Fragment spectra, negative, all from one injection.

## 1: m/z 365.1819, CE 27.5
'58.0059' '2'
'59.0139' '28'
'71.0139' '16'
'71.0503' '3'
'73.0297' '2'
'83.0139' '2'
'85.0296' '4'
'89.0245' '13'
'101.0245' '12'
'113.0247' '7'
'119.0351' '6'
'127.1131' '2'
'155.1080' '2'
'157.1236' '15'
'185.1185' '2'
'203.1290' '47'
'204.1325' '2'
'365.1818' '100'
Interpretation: Ion C16H29O9-, likely [M-H]- of C16H30O9; structure open.

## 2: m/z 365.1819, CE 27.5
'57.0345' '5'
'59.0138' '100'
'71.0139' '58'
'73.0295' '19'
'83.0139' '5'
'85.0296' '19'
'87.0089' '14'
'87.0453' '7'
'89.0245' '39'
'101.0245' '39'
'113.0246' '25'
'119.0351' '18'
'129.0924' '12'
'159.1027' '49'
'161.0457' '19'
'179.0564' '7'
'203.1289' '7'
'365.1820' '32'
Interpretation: Composition C16H29O9-; not identified further. Class: Fatty Acyls.

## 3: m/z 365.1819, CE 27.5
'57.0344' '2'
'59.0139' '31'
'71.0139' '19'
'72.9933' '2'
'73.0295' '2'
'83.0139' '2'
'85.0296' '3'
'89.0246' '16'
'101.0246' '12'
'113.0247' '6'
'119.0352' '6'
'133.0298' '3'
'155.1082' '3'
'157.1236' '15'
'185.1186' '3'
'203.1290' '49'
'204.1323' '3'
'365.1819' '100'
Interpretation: Ion C16H29O9-, likely [M-H]- of C16H30O9; structure open.

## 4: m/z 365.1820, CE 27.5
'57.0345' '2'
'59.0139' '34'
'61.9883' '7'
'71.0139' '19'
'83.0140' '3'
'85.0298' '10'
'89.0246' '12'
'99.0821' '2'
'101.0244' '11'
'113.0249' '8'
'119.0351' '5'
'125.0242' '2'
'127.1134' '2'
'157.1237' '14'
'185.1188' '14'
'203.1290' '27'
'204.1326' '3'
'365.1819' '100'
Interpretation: Composition C16H29O9-; not identified further.

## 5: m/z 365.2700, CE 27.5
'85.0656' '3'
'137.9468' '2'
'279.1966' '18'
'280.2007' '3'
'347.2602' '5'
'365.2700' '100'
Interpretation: Composition C22H37O4-; not identified further.

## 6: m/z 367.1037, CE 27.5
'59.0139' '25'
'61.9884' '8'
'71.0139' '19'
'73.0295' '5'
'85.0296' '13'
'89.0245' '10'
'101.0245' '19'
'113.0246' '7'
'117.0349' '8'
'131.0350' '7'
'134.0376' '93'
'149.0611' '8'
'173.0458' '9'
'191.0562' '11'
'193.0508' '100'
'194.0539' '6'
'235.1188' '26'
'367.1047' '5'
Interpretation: Level 3: C17H20O9 | [M-H]- | 3-O-Feruloylquinic acid or isomer | COc1cc(C=CC(=O)OC2CC(O)(C(=O)O)CC(O)C2O)ccc1O. Belongs to Organic oxygen compounds > Organooxygen compounds.

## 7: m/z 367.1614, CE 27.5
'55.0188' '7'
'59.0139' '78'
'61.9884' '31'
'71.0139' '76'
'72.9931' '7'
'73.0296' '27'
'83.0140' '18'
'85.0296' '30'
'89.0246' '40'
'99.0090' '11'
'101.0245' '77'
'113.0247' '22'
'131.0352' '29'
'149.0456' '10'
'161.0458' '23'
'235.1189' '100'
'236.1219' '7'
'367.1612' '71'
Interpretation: Composition C15H27O10-; not identified further.

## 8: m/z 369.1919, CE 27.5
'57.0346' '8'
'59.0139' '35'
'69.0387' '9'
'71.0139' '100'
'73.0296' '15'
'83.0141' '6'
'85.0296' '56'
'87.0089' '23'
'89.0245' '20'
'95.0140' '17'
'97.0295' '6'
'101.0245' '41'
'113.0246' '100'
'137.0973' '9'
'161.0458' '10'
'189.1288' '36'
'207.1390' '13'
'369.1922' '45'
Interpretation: Ion C19H29O7-, likely [M-H]- of C19H30O7; structure open.

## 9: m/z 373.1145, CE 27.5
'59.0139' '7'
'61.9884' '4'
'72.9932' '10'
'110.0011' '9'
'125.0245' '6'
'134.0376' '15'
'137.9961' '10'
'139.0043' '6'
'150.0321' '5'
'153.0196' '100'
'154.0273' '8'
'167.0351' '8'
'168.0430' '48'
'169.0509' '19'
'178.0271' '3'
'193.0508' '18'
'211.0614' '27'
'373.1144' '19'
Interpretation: Ion C16H21O10-, likely [M-H]- of C16H22O10; structure open. Class: Organooxygen compounds.

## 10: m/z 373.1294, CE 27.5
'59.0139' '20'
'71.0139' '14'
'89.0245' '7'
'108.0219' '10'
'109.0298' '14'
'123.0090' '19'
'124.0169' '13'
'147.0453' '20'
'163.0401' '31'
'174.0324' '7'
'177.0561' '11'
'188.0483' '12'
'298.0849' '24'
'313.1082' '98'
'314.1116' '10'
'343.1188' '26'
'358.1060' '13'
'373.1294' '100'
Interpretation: Composition C20H21O7-; not identified further.

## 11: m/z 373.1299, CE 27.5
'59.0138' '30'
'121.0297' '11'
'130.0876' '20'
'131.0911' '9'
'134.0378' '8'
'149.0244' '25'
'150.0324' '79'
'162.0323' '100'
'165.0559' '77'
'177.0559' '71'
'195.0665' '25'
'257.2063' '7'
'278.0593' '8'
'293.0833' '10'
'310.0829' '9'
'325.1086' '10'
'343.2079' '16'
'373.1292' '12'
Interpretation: Composition C20H21O7-; not identified further.

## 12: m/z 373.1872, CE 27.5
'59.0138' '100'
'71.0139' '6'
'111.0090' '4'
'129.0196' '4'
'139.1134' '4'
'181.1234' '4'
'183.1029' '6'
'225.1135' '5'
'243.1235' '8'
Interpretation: Ion C18H29O8-, likely [M-H]- of C18H30O8; structure open.

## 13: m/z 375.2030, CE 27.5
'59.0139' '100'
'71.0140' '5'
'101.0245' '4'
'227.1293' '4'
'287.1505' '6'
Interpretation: Composition C18H31O8-; not identified further.

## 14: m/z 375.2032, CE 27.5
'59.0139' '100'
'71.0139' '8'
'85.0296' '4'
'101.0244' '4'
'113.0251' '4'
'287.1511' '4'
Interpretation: Composition C18H31O8-; not identified further.

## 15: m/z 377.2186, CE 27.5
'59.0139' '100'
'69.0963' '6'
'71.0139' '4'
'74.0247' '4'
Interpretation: Ion C18H33O8-, likely [M-H]- of C18H34O8; structure open. Class: Fatty Acyls.

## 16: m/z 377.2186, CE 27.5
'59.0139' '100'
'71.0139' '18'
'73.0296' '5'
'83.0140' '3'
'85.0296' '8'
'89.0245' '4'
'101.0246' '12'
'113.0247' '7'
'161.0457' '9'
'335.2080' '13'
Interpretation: Composition C18H33O8-; not identified further. Class: Fatty Acyls.

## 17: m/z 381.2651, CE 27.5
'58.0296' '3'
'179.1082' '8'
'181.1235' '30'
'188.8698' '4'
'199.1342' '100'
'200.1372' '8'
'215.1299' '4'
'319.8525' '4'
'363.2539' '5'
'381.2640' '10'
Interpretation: Composition C22H37O5-; not identified further.

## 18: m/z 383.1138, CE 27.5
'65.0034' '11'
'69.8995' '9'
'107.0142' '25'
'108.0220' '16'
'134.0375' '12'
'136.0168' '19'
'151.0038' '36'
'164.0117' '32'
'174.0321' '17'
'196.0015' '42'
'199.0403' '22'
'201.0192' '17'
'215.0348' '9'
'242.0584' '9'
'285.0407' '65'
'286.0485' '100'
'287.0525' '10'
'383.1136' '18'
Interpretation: Composition C21H19O7-; not identified further.

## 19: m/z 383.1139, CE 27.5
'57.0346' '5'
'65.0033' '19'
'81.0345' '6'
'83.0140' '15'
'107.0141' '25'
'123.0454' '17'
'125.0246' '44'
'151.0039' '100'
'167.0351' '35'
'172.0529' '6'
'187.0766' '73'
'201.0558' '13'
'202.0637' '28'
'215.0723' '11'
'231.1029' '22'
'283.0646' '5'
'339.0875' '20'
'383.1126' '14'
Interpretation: Composition C21H19O7-; not identified further.

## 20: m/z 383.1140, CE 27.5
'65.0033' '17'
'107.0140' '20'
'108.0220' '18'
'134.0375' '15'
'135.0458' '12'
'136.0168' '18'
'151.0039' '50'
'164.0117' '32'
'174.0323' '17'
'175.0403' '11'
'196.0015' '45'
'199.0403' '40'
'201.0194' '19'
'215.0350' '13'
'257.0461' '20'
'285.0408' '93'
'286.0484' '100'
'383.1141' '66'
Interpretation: Composition C21H19O7-; not identified further.

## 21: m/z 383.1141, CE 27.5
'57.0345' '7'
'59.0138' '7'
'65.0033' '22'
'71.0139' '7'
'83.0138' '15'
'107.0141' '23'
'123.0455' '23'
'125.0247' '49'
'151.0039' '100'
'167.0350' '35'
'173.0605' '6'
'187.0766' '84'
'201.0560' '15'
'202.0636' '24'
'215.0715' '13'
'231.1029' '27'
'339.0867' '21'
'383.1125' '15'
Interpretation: Composition C21H19O7-; not identified further.

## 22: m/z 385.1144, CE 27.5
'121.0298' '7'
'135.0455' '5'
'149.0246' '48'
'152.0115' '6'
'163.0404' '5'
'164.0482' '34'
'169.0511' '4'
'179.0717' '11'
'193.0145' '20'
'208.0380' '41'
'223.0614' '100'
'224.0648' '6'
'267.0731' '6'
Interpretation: Ion C17H21O10-, likely [M-H]- of C17H22O10; structure open.
Candidates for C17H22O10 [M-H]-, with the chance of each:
  Sinapic acid O-glucoside, COc1cc(C=CC(=O)O)cc(OC)c1OC1OC(CO)C(O)C(O)C1O, p=49%
  Sinapoylhexoside, COc1cc(C=CC(=O)OC2OC(CO)C(O)C(O)C2O)cc(OC)c1O, p=16%
  something else, p=35%

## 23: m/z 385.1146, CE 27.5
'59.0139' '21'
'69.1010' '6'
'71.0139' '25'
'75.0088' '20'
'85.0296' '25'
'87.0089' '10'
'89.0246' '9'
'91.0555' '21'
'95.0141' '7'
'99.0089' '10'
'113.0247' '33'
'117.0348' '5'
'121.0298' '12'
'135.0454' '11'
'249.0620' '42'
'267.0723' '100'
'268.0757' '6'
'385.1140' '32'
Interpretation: Ion C17H21O10-, likely [M-H]- of C17H22O10; structure open. Class: Organooxygen compounds.
Candidates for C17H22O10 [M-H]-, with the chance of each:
  O=C(Cc1ccccc1)OCC(O)COC1OC(C(=O)O)C(O)C(O)C1O (in silico), p=12%
  O=C(Cc1ccccc1)OCC(CO)OC1OC(C(=O)O)C(O)C(O)C1O (in silico), p=3%
  something else, p=85%

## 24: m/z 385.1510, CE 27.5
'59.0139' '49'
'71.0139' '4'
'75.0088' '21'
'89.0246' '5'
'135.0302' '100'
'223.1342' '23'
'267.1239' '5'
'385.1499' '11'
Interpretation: Ion C18H25O9-, likely [M-H]- of C18H26O9; structure open.

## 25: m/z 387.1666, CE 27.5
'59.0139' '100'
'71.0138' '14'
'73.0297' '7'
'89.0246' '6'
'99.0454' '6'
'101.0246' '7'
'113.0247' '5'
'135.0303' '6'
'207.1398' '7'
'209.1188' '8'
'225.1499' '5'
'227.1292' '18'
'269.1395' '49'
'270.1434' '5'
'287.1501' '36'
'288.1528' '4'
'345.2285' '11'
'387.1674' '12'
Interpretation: Ion C18H27O9-, likely [M-H]- of C18H28O9; structure open.

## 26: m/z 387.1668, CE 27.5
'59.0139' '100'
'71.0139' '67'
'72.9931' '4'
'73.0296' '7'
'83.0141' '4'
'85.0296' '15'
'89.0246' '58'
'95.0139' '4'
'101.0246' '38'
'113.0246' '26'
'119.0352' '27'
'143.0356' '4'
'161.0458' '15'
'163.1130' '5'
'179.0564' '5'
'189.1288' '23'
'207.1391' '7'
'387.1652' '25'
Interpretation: Ion C18H27O9-, likely [M-H]- of C18H28O9; structure open. Class: Fatty Acyls.
Candidates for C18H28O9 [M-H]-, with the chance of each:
  12:4+3O fatty acyl hexoside, O=C(O)CC1CCC(=O)C1CC=CCCOC1OC(CO)C(O)C(O)C1O, p=30%
  CC=CC(CC1C(=O)CCC1CC(=O)O)OC1OC(CO)C(O)C(O)C1O, p=7%
  beta-Glucopyranosyl-11-hydroxyjasmonic acid, CC(C=CCC1C(=O)CCC1CC(=O)O)OC1OC(CO)C(O)C(O)C1O, p=5%
  O=C(O)CC1CCC(=O)C1CC=CCCOC1C(CO)OC(O)C(O)C1O, p=4%
  CCC=CCC1C(=O)CC(OC2OC(CO)C(O)C(O)C2O)C1CC(=O)O, p=4%
  something else, p=50%

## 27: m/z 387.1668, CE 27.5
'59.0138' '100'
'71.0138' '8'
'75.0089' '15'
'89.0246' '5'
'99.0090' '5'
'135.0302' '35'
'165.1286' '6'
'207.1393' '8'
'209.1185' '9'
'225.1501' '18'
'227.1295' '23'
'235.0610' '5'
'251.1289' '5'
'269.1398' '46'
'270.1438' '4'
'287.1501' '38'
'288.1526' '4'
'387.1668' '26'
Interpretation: Ion C18H27O9-, likely [M-H]- of C18H28O9; structure open.

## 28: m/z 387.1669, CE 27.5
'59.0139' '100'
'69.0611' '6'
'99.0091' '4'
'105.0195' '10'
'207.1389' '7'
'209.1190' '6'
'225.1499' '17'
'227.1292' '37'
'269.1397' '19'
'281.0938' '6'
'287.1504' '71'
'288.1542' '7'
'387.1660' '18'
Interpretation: Ion C18H27O9-, likely [M-H]- of C18H28O9; structure open.

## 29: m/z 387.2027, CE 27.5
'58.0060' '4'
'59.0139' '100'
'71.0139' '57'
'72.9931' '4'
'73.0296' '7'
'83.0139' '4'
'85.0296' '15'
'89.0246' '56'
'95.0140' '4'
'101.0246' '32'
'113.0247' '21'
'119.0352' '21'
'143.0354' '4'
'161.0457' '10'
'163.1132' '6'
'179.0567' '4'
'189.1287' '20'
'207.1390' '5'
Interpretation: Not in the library, but it fragments like 2-(6-hydroxy-2,6-dimethylocta-2,7-dienoxy)-6-(hydroxymethyl)oxane-3,4,5-triol (C=CC(C)(O)CCC=C(C)COC1OC(CO)C(O)C(O)C1O) offset by +56.0262 = +C3H4O. Formula C19H32O8, [M-H]-.

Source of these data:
Study organism: Platycodon grandiflorus
Mass spectrometer: Q Exactive
Project: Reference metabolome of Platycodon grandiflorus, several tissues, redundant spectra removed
